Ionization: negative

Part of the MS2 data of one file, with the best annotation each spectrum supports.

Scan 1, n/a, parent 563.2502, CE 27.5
160.017 10000; 563.250 9790 C29H39O11- precursor; 175.040 9702 C10H7O3-; 235.061 5518 C12H11O5-; 193.051 3960 C10H9O4-; 134.038 3359 C8H6O2-•; 132.022 2280; 295.083 1820 C14H15O7-; 59.014 1801 C2H3O2-; 191.072 1520 C11H11O3-
Interpretation: C29H39O11-; most likely C29H40O11 as [M-H]-. No structure assigned.

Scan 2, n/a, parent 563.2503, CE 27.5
175.040 10000 C10H7O3-; 160.017 9458; 563.250 9282 C29H39O11- precursor; 193.051 2629 C10H9O4-; 134.038 2480 C8H6O2-•; 132.022 2159; 59.014 880 C2H3O2-; 503.324 670; 71.014 560 C3H3O2-; 101.025 340
Interpretation: C29H39O11-; most likely C29H40O11 as [M-H]-. No structure assigned.

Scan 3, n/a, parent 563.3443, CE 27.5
503.323 10000 C26H47O9-; 59.014 9888 C2H3O2-; 521.334 3850 C26H49O10-; 71.014 1920 C3H3O2-; 359.281 1610 C20H39O5-; 101.025 1470 C4H5O3-; 85.030 1250 C4H5O2-; 135.045 1170 C8H7O2-; 113.025 1040 C5H5O3-; 73.030 740 C3H5O2-
Interpretation: Ion formula C28H51O11-; adduct and structure open.

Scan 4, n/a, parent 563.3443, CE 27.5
59.014 10000 C2H3O2-; 503.323 8989 C26H47O9-; 521.334 3130 C26H49O10-; 71.014 1990 C3H3O2-; 175.040 1510 C10H7O3-; 85.030 1450 C4H5O2-; 160.017 1350; 359.281 1350 C20H39O5-; 402.083 1350; 101.025 1331 C4H5O3-
Interpretation: Ion formula C28H51O11-; adduct and structure open.

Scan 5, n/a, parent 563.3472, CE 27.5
281.249 10000 C18H33O2-; 506.326 3560 C25H49NO7P-; 282.253 460; 152.996 370; 78.959 330; 242.079 230; 161.025 180; 133.030 140; 507.329 130; 69.882 120
Interpretation: C27H52N2O8P-; most likely C27H53N2O8P as [M-H]-. No structure assigned. Likely class: Glycerophospholipids.
Candidates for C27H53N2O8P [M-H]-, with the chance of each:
- CCCCCCCCC=CCCCCCCCC(=O)OCC(COP(=O)(O)OCCN(C)C)OC(=O)NC (in silico) 0.13
- not listed 0.87

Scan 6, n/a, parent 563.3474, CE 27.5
281.249 10000 C18H33O2-; 506.325 6768 C25H49NO7P-; 78.959 2310 O3P-; 224.070 680 C7H15NO5P-; 161.025 560 C9H5O3-; 152.997 540 C3H6O5P-; 506.250 420; 312.897 330; 135.045 320; 242.873 300
Interpretation: C27H52N2O8P-; most likely C27H53N2O8P as [M-H]-. No structure assigned. Likely class: Glycerophospholipids.
Candidates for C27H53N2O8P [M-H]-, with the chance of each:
- CCCCCCCCC=CCCCCCCCC(=O)OCC(COP(=O)(O)OCCN(C)C)OC(=O)NC (in silico) 0.13
- not listed 0.87

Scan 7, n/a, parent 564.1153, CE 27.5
402.083 10000 C19H16NO9-; 121.030 1340 C7H5O2-; 356.078 1300 C18H14NO7-; 162.020 1150; 191.023 1120 C9H5NO4-•; 59.014 910 C2H3O2-; 149.024 810 C8H5O3-; 163.028 590; 384.073 580 C19H14NO8-; 72.993 560 C2HO3-
Interpretation: C28H22NO12-; most likely C28H23NO12 as [M-H]-. No structure assigned.

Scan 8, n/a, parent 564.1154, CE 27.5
402.083 10000 C19H16NO9-; 59.014 4670 C2H3O2-; 503.323 2771; 61.988 1801; 504.327 1720; 356.078 1300 C18H14NO7-; 121.030 1190 C7H5O2-; 521.334 1100; 160.017 1010; 175.040 1010 C10H7O3-
Interpretation: Ion formula C28H22NO12-; adduct and structure open.

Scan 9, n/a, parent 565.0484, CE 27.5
78.959 10000 O3P-; 323.029 6631 C9H12N2O9P-; 96.970 3149 H2O4P-; 565.049 2150 C15H23N2O17P2- precursor; 158.926 1460; 241.012 1010 C6H10O8P-; 111.020 740 C4H3N2O2-; 211.001 500 C5H8O7P-; 384.984 470 C9H11N2O11P2-; 272.957 390 C5H7O9P2-
Interpretation: Uridine diphosphate glucose, C15H24N2O17P2, [M-H]-, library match (level 2). SMILES OC1C(O)C(COP(=O)(O)OP(=O)(O)OC2OC(CO)C(O)C(O)C2O)OC1n1ccc(=O)[nH]c1=O Stereochemistry is not determined. Belongs to Pyrimidine nucleotides.

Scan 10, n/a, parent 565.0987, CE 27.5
109.030 10000 C6H5O2-; 269.082 4590 C16H13O4-; 159.045 3511 C10H7O2-; 164.048 1479 C9H8O3-•; 135.045 780 C8H7O2-; 149.024 780 C8H5O3-; 179.071 720 C10H11O3-; 339.051 650 C18H11O7-; 147.045 410 C9H7O2-; 179.035 410 C9H7O4-
Interpretation: Ion formula C28H21O13-; adduct and structure open.

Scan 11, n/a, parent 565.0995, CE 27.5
109.030 10000 C6H5O2-; 339.051 7090 C18H11O7-; 295.061 4700 C17H11O5-; 185.025 2891; 223.098 2330; 135.045 2280 C8H7O2-; 269.083 2271 C16H13O4-; 59.014 2111 C2H3O2-; 159.045 2020 C10H7O2-; 225.040 1880
Interpretation: C28H21O13-; most likely C28H22O13 as [M-H]-. No structure assigned.

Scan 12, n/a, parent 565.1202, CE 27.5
165.019 10000 C8H5O4-; 109.030 9141 C6H5O2-; 461.109 3181 C22H21O11-; 137.025 2250 C7H5O3-; 257.046 2090 C14H9O5-; 275.057 1810 C14H11O6-; 521.131 1790 C24H25O13-; 135.045 1110 C8H7O2-; 121.030 1090 C7H5O2-; 179.035 750 C9H7O4-
Interpretation: C25H25O15-; most likely C25H26O15 as [M-H]-. No structure assigned.

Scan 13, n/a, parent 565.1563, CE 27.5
87.009 10000 C3H3O3-; 163.040 9409 C9H7O3-; 179.035 9229 C9H7O4-; 93.035 8081 C6H5O-; 177.056 5601 C10H9O3-; 565.157 5210 C26H29O14- precursor; 137.025 4600 C7H5O3-; 162.033 4309 C9H6O3-•; 151.040 3789 C8H7O3-; 161.025 3730 C9H5O3-
Interpretation: C26H29O14-; most likely C26H30O14 as [M-H]-. No structure assigned.

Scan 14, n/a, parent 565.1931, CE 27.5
211.061 10000 C10H11O5-; 403.140 7358 C21H23O8-; 373.130 5991 C20H21O7-; 139.040 3960 C7H7O3-; 196.038 3130 C9H8O5-•; 193.051 2450 C10H9O4-; 181.051 2430 C9H9O4-; 179.071 2050 C10H11O3-; 223.061 1930 C11H11O5-; 166.027 1689 C8H6O4-•
Interpretation: C27H33O13-; most likely C27H34O13 as [M-H]-. No structure assigned.

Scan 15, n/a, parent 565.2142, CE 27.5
223.098 10000 C12H15O4-; 403.161 6250 C18H27O10-; 59.014 5532 C2H3O2-; 179.108 4309 C11H15O2-; 89.025 2820 C3H5O3-; 71.014 2739 C3H3O2-; 385.151 1470 C18H25O9-; 101.024 1250 C4H5O3-; 113.025 1220 C5H5O3-; 565.215 1110 C24H37O15- precursor
Interpretation: Ion formula C24H37O15-; adduct and structure open.

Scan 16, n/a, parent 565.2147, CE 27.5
223.098 10000 C12H15O4-; 59.014 8838 C2H3O2-; 403.161 6592 C18H27O10-; 505.193 5811 C22H33O13-; 89.025 4880 C3H5O3-; 179.108 4690 C11H15O2-; 71.014 4121 C3H3O2-; 135.046 3579 C8H7O2-; 265.108 3340 C14H17O5-; 109.030 3220 C6H5O2-
Interpretation: Ion formula C24H37O15-; adduct and structure open.

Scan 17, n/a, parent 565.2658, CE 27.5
565.267 10000 C29H41O11- precursor; 175.040 9922 C10H7O3-; 160.017 7871; 505.339 4121; 59.014 3040 C2H3O2-; 134.038 2140 C8H6O2-•; 193.051 1910 C10H9O4-; 132.022 1680; 71.014 1000 C3H3O2-; 523.348 990
Interpretation: C29H41O11-; most likely C29H42O11 as [M-H]-. No structure assigned.

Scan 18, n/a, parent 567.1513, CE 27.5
135.045 10000 C8H7O2-; 161.025 9019 C9H5O3-; 179.035 3979 C9H7O4-; 133.030 3650 C8H5O2-; 369.098 3149 C20H17O7-; 160.017 2729; 177.019 1500 C9H5O4-; 134.038 1310 C8H6O2-•; 109.030 1170 C6H5O2-; 72.993 1130 C2HO3-
Interpretation: C29H27O12-; most likely C29H28O12 as [M-H]-. No structure assigned.

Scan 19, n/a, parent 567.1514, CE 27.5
161.025 10000 C9H5O3-; 369.098 4551 C20H17O7-; 133.030 3301 C8H5O2-; 135.045 2681 C8H7O2-; 72.993 1930 C2HO3-; 151.040 1740 C8H7O3-; 123.045 1530 C7H7O2-; 405.119 1400 C20H21O9-; 179.035 1370 C9H7O4-; 197.046 780 C9H9O5-
Interpretation: C29H27O12-; most likely C29H28O12 as [M-H]-. No structure assigned.

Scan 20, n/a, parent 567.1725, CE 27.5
161.025 10000 C9H5O3-; 549.162 3789 C26H29O13-; 133.030 3730 C8H5O2-; 135.045 2529 C8H7O2-; 179.035 2400 C9H7O4-; 177.020 1420 C9H5O4-; 281.067 1030 C13H13O7-; 567.171 970 C26H31O14- precursor; 193.051 710 C10H9O4-; 221.045 680 C11H9O5-
Interpretation: C26H31O14-; most likely C26H32O14 as [M-H]-. No structure assigned.

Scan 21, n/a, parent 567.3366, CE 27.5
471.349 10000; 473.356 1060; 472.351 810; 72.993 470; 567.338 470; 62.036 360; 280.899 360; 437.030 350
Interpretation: Unassigned.

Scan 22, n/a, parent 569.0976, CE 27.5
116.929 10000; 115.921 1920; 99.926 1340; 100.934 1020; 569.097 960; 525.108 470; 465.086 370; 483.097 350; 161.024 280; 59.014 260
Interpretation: Unknown.

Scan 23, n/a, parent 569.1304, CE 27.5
135.045 10000 C8H7O2-; 193.051 7588 C10H9O4-; 161.025 7368 C9H5O3-; 179.035 4790 C9H7O4-; 197.046 4270 C9H9O5-; 133.030 3721 C8H5O2-; 109.030 3501 C6H5O2-; 353.067 2649 C19H13O7-; 72.993 2450 C2HO3-; 295.061 1899 C17H11O5-
Interpretation: C28H25O13-; most likely C28H26O13 as [M-H]-. No structure assigned.

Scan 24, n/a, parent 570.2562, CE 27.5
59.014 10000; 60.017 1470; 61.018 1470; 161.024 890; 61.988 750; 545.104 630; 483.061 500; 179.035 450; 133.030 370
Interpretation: Unknown.

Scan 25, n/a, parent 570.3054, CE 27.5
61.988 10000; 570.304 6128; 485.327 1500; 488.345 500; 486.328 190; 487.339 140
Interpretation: Unassigned.

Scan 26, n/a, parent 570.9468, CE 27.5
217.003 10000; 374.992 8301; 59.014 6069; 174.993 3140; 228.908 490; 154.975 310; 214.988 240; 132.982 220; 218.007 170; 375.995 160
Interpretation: Unknown.

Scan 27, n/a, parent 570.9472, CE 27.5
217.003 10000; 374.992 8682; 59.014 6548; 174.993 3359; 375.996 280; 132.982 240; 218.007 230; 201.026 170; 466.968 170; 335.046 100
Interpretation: Unknown.

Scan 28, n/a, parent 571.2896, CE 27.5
571.289 10000 C25H48O12P- precursor; 255.233 7881 C16H31O2-; 78.959 7300 O3P-; 152.996 6299 C3H6O5P-; 241.012 3030 C6H10O8P-; 96.970 1370 H2O4P-; 315.049 1060 C9H16O10P-; 391.225 730 C19H36O6P-; 256.236 260; 223.001 220
Interpretation: Level 3: LPI 16:0 | C25H49O12P | [M-H]-.

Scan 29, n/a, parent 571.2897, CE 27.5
571.290 10000 C25H48O12P- precursor; 255.233 7559 C16H31O2-; 78.959 7119 O3P-; 152.996 6348 C3H6O5P-; 241.012 3020 C6H10O8P-; 96.970 1379 H2O4P-; 315.049 1070 C9H16O10P-; 391.226 730 C19H36O6P-; 256.236 290; 223.002 200
Interpretation: Lipid: LPI 16:0 (C25H49O12P, [M-H]-). The spectrum gives chain length, not branching or attachment site.

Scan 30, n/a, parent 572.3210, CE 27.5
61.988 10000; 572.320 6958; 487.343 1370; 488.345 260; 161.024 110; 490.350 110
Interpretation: No confident match or formula.
